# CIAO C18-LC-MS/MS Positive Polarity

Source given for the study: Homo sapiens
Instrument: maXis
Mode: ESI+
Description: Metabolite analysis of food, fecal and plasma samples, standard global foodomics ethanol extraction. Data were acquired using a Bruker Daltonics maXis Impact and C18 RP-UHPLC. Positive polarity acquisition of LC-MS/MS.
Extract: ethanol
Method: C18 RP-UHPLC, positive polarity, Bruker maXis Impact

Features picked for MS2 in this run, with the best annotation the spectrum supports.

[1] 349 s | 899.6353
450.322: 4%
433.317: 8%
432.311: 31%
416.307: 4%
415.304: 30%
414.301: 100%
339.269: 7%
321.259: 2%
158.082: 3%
Composition C52H87N2O10+; not identified further. Likely class: Steroids and steroid derivatives. Estimated probability 1.00.
Assigned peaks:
  450.322: C26H44NO5+
  432.311: C26H42NO4+
  414.301: C26H40NO3+
  339.269: C24H35O+

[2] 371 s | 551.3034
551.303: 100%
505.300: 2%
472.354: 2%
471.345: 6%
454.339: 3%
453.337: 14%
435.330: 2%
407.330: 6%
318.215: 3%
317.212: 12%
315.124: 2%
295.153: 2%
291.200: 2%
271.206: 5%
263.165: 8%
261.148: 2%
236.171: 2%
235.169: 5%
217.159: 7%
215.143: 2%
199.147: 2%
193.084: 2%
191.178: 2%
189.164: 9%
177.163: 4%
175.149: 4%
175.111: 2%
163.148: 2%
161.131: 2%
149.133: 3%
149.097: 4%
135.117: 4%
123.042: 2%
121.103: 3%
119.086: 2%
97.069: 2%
C30H47O7S+; most likely C30H46O7S as [M+H]+. No structure assigned. Likely class: Prenol lipids. Estimated probability 0.97.
Possible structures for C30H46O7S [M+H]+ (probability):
  CC1(C(=O)O)CCC2(C)CCC3(C)C(=CC(=O)C4C5(C)CCC(OS(=O)(=O)O)C(C)(C)C5CCC43C)C2C1 (in silico), p=20%
  none of these, p=80%
Assigned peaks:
  551.303: C30H47O7S+ (precursor)
  505.300: C29H45O5S+ (CH2O2 lost)
  453.337: C30H45O3+ (H2O4S lost)
  435.330: C27H47O2S+ (C3O5 lost)
  317.212: C20H29O3+
  315.124: C18H19O5+
  295.153: C20H23S+
  291.200: C15H31O3S+
  271.206: C19H27O+
  263.165: C16H23O3+
  235.169: C15H23O2+
  217.159: C15H21O+
  215.143: C15H19O+
  189.164: C14H21+
  175.149: C13H19+
  175.111: C12H15O+
  163.148: C12H19+
  149.133: C11H17+
  149.097: C10H13O+
  135.117: C10H15+
  119.086: C9H11+

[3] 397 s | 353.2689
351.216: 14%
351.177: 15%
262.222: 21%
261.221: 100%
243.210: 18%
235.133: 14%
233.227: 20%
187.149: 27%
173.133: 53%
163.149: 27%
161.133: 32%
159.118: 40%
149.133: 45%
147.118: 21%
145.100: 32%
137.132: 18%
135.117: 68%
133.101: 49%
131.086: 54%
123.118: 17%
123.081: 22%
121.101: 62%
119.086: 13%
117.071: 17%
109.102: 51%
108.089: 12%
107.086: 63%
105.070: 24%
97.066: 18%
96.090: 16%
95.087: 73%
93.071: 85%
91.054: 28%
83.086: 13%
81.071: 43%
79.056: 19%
[M+H]+ of MG 18:3, C21H36O4. Estimated probability 0.91.
Assigned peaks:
  261.221: C18H29O+ (C3H8O3 lost)
  233.227: C17H29+ (C4H8O4 lost)
  187.149: C14H19+ (C7H18O4 lost)
  173.133: C13H17+ (C8H20O4 lost)
  163.149: C12H19+ (C9H18O4 lost)
  161.133: C12H17+ (C9H20O4 lost)
  159.118: C12H15+ (C9H22O4 lost)
  149.133: C11H17+
  147.118: C11H15+
  135.117: C10H15+
  133.101: C10H13+
  131.086: C10H11+
  123.118: C9H15+
  119.086: C9H11+
  117.071: C9H9+
  109.102: C8H13+
  107.086: C8H11+
  105.070: C8H9+
  95.087: C7H11+
  93.071: C7H9+
  91.054: C7H7+
  83.086: C6H11+
  81.071: C6H9+

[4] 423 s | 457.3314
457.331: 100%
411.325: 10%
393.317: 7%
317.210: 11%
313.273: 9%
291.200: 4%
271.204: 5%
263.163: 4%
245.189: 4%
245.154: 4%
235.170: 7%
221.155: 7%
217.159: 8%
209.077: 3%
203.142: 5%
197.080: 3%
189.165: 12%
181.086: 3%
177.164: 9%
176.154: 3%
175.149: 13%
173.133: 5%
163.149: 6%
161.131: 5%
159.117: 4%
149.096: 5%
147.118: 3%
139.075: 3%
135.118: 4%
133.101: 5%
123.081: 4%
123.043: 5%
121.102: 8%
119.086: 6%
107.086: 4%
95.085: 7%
C29H45O4+; most likely C29H44O4 as [M+H]+. No structure assigned. Estimated probability 0.96.
Possible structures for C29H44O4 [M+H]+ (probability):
  CC1C(O)CCC2(C)C1CCC1(C)C2C(=O)C=C2C3CC(C)(C(=O)O)CCC3(C)CCC21C, p=30%
  CC12CCC(C(=O)O)CC1C1=CC(=O)C3C4(C)CCC(O)C(C)(C)C4CCC3(C)C1(C)CC2, p=19%
  CC1(C(=O)O)CCC2(C)CCC3C(=CC(=O)C4C3(C)CCC3C(C)(C)C(O)CCC34C)C2C1, p=8%
  CC1(C(=O)O)CCC2(C)CCC3(C)C(=CC(=O)C4C3CCC3C(C)(C)C(O)CCC43C)C2C1, p=4%
  none of these, p=39%
Assigned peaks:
  457.331: C29H45O4+ (precursor)
  393.317: C28H41O+ (CH2O2 + H2O lost)
  245.154: C16H21O2+
  235.170: C15H23O2+
  221.155: C14H21O2+
  217.159: C15H21O+
  189.165: C14H21+
  181.086: C10H13O3+
  177.164: C13H21+
  175.149: C13H19+
  173.133: C13H17+
  163.149: C12H19+
  159.117: C12H15+
  149.096: C10H13O+
  147.118: C11H15+
  133.101: C10H13+
  119.086: C9H11+
  107.086: C8H11+
  95.085: C7H11+

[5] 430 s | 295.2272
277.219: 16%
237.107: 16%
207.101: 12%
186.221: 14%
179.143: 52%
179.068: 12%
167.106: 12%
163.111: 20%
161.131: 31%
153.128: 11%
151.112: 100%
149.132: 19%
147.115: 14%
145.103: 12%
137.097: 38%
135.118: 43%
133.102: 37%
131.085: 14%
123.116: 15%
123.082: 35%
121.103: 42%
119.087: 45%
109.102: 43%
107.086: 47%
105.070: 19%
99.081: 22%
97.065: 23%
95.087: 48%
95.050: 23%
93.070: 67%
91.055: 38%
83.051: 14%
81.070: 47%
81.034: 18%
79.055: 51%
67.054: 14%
Composition C18H31O3+; not identified further. Estimated probability 1.00.
Assigned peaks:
  179.143: C12H19O+ (C6H12O2 lost)
  153.128: C10H17O+ (C8H14O2 lost)
  151.112: C10H15O+ (C8H16O2 lost)
  149.132: C11H17+ (C7H14O3 lost)
  137.097: C9H13O+ (C9H18O2 lost)
  135.118: C10H15+ (C8H16O3 lost)
  133.102: C10H13+ (C8H18O3 lost)
  123.116: C9H15+ (C9H16O3 lost)
  119.087: C9H11+ (C9H20O3 lost)
  109.102: C8H13+ (C10H18O3 lost)
  107.086: C8H11+ (C10H20O3 lost)
  105.070: C8H9+ (C10H22O3 lost)
  99.081: C6H11O+ (C12H20O2 lost)
  97.065: C6H9O+ (C12H22O2 lost)
  95.087: C7H11+
  95.050: C6H7O+
  93.070: C7H9+
  91.055: C7H7+
  81.070: C6H9+
  81.034: C5H5O+
  79.055: C6H7+
  67.054: C5H7+

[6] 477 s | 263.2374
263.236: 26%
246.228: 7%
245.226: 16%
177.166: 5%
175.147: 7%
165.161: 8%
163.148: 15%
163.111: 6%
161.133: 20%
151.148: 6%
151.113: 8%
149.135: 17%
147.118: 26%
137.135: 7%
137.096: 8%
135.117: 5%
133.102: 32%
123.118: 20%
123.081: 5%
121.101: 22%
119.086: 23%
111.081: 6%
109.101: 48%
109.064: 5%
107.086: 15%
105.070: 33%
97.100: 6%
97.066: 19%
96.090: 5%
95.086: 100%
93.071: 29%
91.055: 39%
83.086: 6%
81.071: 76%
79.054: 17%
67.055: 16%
Composition C18H31O+; not identified further. Likely class: Fatty Acyls. Estimated probability 1.00.
Assigned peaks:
  263.236: C18H31O+ (precursor)
  163.148: C12H19+ (C6H12O lost)
  161.133: C12H17+ (C6H14O lost)
  151.148: C11H19+ (C7H12O lost)
  151.113: C10H15O+ (C8H16 lost)
  147.118: C11H15+ (C7H16O lost)
  137.096: C9H13O+ (C9H18 lost)
  135.117: C10H15+ (C8H16O lost)
  133.102: C10H13+ (C8H18O lost)
  123.118: C9H15+ (C9H16O lost)
  119.086: C9H11+ (C9H20O lost)
  111.081: C7H11O+ (C11H20 lost)
  109.101: C8H13+ (C10H18O lost)
  109.064: C7H9O+ (C11H22 lost)
  107.086: C8H11+ (C10H20O lost)
  105.070: C8H9+ (C10H22O lost)
  97.066: C6H9O+ (C12H22 lost)
  95.086: C7H11+ (C11H20O lost)
  93.071: C7H9+ (C11H22O lost)
  91.055: C7H7+ (C11H24O lost)
  83.086: C6H11+ (C12H20O lost)
  81.071: C6H9+ (C12H22O lost)
  79.054: C6H7+ (C12H24O lost)
  67.055: C5H7+ (C13H24O lost)

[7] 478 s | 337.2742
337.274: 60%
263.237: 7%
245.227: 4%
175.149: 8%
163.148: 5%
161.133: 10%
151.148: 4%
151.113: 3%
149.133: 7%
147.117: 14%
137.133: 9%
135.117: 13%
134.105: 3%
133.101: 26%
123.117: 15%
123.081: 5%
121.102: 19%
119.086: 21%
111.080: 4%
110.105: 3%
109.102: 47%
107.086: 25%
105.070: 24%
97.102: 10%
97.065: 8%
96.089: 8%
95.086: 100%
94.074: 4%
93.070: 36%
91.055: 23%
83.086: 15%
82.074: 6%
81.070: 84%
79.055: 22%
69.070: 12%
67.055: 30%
Composition C21H37O3+; not identified further. Estimated probability 1.00.
Assigned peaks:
  337.274: C21H37O3+ (precursor)
  263.237: C18H31O+ (C3H6O2 lost)
  175.149: C13H19+ (C8H18O3 lost)
  163.148: C12H19+ (C9H18O3 lost)
  161.133: C12H17+ (C9H20O3 lost)
  151.148: C11H19+ (C10H18O3 lost)
  149.133: C11H17+ (C10H20O3 lost)
  147.117: C11H15+ (C10H22O3 lost)
  137.133: C10H17+
  135.117: C10H15+
  133.101: C10H13+
  123.117: C9H15+
  119.086: C9H11+
  109.102: C8H13+
  107.086: C8H11+
  105.070: C8H9+
  97.102: C7H13+
  97.065: C6H9O+
  95.086: C7H11+
  93.070: C7H9+
  91.055: C7H7+
  83.086: C6H11+
  81.070: C6H9+
  79.055: C6H7+
  69.070: C5H9+
  67.055: C5H7+

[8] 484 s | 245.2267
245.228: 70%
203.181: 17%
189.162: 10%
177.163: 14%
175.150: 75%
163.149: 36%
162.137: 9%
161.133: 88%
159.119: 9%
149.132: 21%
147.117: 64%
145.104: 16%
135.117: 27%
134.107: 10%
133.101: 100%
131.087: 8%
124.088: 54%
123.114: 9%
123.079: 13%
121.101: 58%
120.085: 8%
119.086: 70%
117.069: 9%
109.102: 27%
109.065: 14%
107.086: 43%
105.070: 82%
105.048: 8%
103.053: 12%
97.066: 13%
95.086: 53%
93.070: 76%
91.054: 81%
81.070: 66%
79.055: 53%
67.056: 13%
Composition C18H29+; not identified further. Estimated probability 1.00.
Possible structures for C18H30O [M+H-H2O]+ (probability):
  octadeca-7,9,12,15-tetraen-6-ol, CCC=CCC=CCC=CC=CC(O)CCCCC, p=44%
  octadeca-3,6,10,12-tetraen-9-ol, CCC=CCC=CCC(O)C=CC=CCCCCC, p=6%
  octadeca-4,6,9,12-tetraen-3-ol, CCCCCC=CCC=CCC=CC=CC(O)CC, p=4%
  none of these, p=46%
Assigned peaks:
  245.228: C18H29+ (precursor)
  203.181: C15H23+ (C3H6 lost)
  175.150: C13H19+ (C5H10 lost)
  163.149: C12H19+ (C6H10 lost)
  161.133: C12H17+ (C6H12 lost)
  147.117: C11H15+ (C7H14 lost)
  135.117: C10H15+ (C8H14 lost)
  133.101: C10H13+ (C8H16 lost)
  131.087: C10H11+ (C8H18 lost)
  119.086: C9H11+ (C9H18 lost)
  109.102: C8H13+ (C10H16 lost)
  107.086: C8H11+ (C10H18 lost)
  105.070: C8H9+ (C10H20 lost)
  95.086: C7H11+ (C11H18 lost)
  93.070: C7H9+ (C11H20 lost)
  91.054: C7H7+ (C11H22 lost)
  81.070: C6H9+ (C12H20 lost)
  79.055: C6H7+ (C12H22 lost)

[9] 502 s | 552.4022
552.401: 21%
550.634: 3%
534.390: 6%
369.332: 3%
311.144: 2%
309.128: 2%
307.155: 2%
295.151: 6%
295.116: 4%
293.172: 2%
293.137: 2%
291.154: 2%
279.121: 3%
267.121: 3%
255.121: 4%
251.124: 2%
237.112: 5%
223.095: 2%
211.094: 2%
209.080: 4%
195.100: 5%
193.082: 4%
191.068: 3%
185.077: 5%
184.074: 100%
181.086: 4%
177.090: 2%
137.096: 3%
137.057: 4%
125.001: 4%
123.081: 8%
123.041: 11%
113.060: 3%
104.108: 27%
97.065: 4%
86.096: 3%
[M+H]+ of LPC 20:0, C28H58NO7P (rule-based lipid annotation).
Assigned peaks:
  552.401: C28H59NO7P+ (precursor)
  184.074: C5H15NO4P+
  104.108: C5H14NO+

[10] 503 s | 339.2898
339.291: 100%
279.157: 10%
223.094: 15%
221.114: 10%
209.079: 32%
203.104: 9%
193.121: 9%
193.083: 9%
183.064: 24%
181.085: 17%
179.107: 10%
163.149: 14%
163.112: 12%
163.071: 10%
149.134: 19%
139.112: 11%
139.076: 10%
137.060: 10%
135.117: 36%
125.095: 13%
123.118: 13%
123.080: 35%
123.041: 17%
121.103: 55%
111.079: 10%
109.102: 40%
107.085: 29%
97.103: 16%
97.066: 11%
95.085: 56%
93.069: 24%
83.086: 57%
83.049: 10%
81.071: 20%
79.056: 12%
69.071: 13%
Composition C21H39O3+; not identified further. Estimated probability 0.99.
Assigned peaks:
  339.291: C21H39O3+ (precursor)
  179.107: C11H15O2+ (C10H24O lost)
  163.149: C12H19+ (C9H20O3 lost)
  163.112: C11H15O+ (C10H24O2 lost)
  139.112: C9H15O+
  139.076: C8H11O2+
  135.117: C10H15+
  109.102: C8H13+
  97.103: C7H13+
  95.085: C7H11+
  93.069: C7H9+
  83.086: C6H11+
  83.049: C5H7O+
  81.071: C6H9+
  69.071: C5H9+

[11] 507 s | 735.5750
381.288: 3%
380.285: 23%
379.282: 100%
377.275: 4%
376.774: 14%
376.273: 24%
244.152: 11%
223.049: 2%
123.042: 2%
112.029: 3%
Composition C42H80NaO8+; not identified further. Likely class: Glycerolipids. Estimated probability 0.95.
Assigned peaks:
  379.282: C21H40NaO4+

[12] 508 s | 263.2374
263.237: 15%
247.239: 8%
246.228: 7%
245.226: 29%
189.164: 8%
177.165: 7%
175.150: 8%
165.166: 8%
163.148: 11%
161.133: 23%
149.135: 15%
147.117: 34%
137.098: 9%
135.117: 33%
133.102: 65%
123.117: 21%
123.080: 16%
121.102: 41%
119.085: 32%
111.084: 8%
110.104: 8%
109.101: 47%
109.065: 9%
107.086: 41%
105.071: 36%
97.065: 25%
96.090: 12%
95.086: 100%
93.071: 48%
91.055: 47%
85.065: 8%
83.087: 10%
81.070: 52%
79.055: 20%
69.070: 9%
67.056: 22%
Composition C18H31O+; not identified further. Likely class: Fatty Acyls. Estimated probability 1.00.
Assigned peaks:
  263.237: C18H31O+ (precursor)
  189.164: C14H21+ (C4H10O lost)
  177.165: C13H21+ (C5H10O lost)
  163.148: C12H19+ (C6H12O lost)
  161.133: C12H17+ (C6H14O lost)
  147.117: C11H15+ (C7H16O lost)
  135.117: C10H15+ (C8H16O lost)
  133.102: C10H13+ (C8H18O lost)
  123.117: C9H15+ (C9H16O lost)
  119.085: C9H11+ (C9H20O lost)
  109.101: C8H13+ (C10H18O lost)
  109.065: C7H9O+ (C11H22 lost)
  107.086: C8H11+ (C10H20O lost)
  105.071: C8H9+ (C10H22O lost)
  97.065: C6H9O+ (C12H22 lost)
  95.086: C7H11+ (C11H20O lost)
  91.055: C7H7+ (C11H24O lost)
  85.065: C5H9O+ (C13H22 lost)
  83.087: C6H11+ (C12H20O lost)
  81.070: C6H9+ (C12H22O lost)
  79.055: C6H7+ (C12H24O lost)
  69.070: C5H9+ (C13H22O lost)

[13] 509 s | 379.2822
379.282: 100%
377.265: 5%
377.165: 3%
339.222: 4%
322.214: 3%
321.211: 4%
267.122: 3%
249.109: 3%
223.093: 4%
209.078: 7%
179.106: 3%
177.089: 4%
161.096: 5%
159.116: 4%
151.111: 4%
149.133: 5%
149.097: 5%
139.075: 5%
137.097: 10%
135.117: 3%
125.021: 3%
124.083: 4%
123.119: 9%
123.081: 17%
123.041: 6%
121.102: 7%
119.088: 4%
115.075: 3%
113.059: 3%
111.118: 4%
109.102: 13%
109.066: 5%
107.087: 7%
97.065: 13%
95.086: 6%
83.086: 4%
[M+Na]+ of MG 18:1, C21H40O4. Another ion of the same compound would help confirm this. Estimated probability 0.91.
Assigned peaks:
  379.282: C21H40NaO4+ (precursor)
  179.106: C11H15O2+
  177.089: C9H14NaO2+
  149.133: C11H17+
  149.097: C10H13O+
  139.075: C8H11O2+
  137.097: C9H13O+
  135.117: C10H15+
  125.021: C4H6NaO3+
  115.075: C6H11O2+
  111.118: C8H15+
  109.102: C8H13+
  109.066: C7H9O+
  97.065: C6H9O+
  95.086: C7H11+
  83.086: C6H11+

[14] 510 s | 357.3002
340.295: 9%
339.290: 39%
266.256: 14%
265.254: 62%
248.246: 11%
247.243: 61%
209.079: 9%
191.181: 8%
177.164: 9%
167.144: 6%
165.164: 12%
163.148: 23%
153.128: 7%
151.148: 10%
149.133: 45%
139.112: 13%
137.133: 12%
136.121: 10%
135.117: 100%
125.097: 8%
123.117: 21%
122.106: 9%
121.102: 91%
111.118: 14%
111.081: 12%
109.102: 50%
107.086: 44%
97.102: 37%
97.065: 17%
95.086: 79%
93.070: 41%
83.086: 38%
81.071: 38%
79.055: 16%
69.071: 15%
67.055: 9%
C21H40O4, seen as [M+H]+: MG 18:1. Double-bond position and branching are not determined. Compound class: monoacylglycerol.
Assigned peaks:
  339.290: C21H39O3+ (H2O lost)
  265.254: C18H33O+ (C3H8O3 lost)
  247.243: C18H31+ (C3H10O4 lost)
  177.164: C13H21+ (C8H20O4 lost)
  165.164: C12H21+ (C9H20O4 lost)
  163.148: C12H19+ (C9H22O4 lost)
  153.128: C10H17O+
  151.148: C11H19+
  149.133: C11H17+
  139.112: C9H15O+
  137.133: C10H17+
  135.117: C10H15+
  125.097: C8H13O+
  123.117: C9H15+
  111.118: C8H15+
  111.081: C7H11O+
  109.102: C8H13+
  107.086: C8H11+
  97.102: C7H13+
  97.065: C6H9O+
  95.086: C7H11+
  93.070: C7H9+
  83.086: C6H11+
  81.071: C6H9+

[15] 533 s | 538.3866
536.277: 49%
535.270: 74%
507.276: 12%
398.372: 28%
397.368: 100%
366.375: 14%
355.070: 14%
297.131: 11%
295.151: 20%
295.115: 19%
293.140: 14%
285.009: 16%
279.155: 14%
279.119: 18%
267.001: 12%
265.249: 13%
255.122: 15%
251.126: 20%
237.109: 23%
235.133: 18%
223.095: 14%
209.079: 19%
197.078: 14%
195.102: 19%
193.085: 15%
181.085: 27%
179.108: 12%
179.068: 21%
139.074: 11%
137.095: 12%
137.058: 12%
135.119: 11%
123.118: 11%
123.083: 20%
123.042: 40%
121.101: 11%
LPE 22:0, C27H56NO7P, [M+H]+; lysophosphatidylethanolamine by its class-specific fragments.
Assigned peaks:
  397.368: C25H49O3+ (C2H8NO4P lost)
  366.375: C24H48NO+ (C3H9O6P lost)
  179.108: C11H15O2+
  123.118: C9H15+

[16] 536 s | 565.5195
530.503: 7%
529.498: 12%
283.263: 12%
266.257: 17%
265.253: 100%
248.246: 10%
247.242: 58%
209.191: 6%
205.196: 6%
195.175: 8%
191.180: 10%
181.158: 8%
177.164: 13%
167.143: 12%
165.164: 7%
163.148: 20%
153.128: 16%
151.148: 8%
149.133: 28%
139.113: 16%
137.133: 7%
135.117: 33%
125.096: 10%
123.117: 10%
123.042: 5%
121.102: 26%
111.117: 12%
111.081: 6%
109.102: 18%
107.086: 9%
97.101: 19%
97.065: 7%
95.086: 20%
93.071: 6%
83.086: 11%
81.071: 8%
Composition C36H69O4+; not identified further. Likely class: Fatty Acyls. Estimated probability 1.00.
Assigned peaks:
  529.498: C36H65O2+ (2 H2O lost)
  283.263: C18H35O2+
  265.253: C18H33O+
  247.242: C18H31+
  209.191: C14H25O+
  205.196: C15H25+
  195.175: C13H23O+
  191.180: C14H23+
  177.164: C13H21+
  167.143: C11H19O+
  165.164: C12H21+
  163.148: C12H19+
  153.128: C10H17O+
  151.148: C11H19+
  149.133: C11H17+
  139.113: C9H15O+
  137.133: C10H17+
  135.117: C10H15+
  125.096: C8H13O+
  123.117: C9H15+
  111.117: C8H15+
  111.081: C7H11O+
  109.102: C8H13+
  107.086: C8H11+
  97.101: C7H13+
  97.065: C6H9O+
  95.086: C7H11+
  93.071: C7H9+
  83.086: C6H11+
  81.071: C6H9+

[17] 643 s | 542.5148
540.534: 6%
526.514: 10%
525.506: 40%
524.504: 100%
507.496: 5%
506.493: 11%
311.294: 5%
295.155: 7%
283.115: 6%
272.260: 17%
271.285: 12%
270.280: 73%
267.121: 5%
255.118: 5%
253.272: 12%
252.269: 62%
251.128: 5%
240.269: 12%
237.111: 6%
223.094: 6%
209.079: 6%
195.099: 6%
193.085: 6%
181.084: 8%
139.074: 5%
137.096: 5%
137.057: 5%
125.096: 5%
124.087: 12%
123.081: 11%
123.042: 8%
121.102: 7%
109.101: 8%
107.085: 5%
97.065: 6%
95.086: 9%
C33H68NO4+; most likely C33H67NO4 as [M+H]+. No structure assigned. Likely class: Sphingolipids. Estimated probability 0.95.
Assigned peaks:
  524.504: C33H66NO3+ (H2O lost)
  272.260: C16H34NO2+
  270.280: C17H36NO+
  252.269: C17H34N+
  240.269: C16H34N+
  137.096: C9H13O+
  125.096: C8H13O+
  109.101: C8H13+
  107.085: C8H11+
  97.065: C6H9O+
  95.086: C7H11+
